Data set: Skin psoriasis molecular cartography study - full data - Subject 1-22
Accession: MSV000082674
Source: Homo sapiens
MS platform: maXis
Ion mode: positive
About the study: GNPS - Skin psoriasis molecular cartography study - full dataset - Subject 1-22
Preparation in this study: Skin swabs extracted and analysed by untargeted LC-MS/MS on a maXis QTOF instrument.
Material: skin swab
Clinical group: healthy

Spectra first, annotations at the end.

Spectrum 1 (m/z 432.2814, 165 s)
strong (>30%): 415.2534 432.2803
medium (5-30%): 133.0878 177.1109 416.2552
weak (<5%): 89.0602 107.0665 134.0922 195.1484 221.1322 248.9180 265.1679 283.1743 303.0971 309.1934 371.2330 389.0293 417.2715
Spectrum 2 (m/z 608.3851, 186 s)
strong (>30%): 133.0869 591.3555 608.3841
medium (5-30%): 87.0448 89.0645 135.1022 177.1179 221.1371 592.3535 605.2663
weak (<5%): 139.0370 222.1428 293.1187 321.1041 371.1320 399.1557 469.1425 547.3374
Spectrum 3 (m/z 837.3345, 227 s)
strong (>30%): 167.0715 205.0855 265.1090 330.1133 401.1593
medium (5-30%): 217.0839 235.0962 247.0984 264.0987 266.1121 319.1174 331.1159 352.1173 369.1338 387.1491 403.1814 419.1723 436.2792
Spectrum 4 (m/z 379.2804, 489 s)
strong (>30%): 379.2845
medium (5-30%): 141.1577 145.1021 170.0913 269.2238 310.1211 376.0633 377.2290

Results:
1 (432.2814): Composition C18H42NO10+; not identified further. Likely class: Organooxygen compounds.
Peak assignments: 89.0602 C4H9O2+ | 177.1109 C8H17O4+ | 221.1322 C17H17+ | 283.1743 C12H27O7+ | 415.2534 C18H39O10+ | 432.2803 C18H42NO10+ precursor
2 (608.3851): Composition C26H58NO14+; not identified further. Likely class: Organooxygen compounds. Estimated probability 0.96.
Peak assignments: 87.0448 C4H7O2+ | 133.0869 C6H13O3+ | 135.1022 C6H15O3+ | 221.1371 C10H21O5+ | 293.1187 C19H17O3+ | 321.1041 C9H21O12+ | 591.3555 C26H55O14+ | 592.3535 C25H54NO14+ | 608.3841 C26H58NO14+ precursor
3 (837.3345): Composition C44H53O16+; not identified further. Estimated probability 1.00.
Peak assignments: 205.0855 C12H13O3+ | 235.0962 C13H15O4+ | 319.1174 C17H19O6+ | 369.1338 C21H21O6+ | 387.1491 C14H27O12+ | 401.1593 C22H25O7+ | 403.1814 C15H31O12+
4 (379.2804): Composition C21H40NaO4+; not identified further. This ion alone may not settle the call. Estimated probability 0.96.
Peak assignments: 145.1021 C11H13+ | 379.2845 C21H40NaO4+ precursor
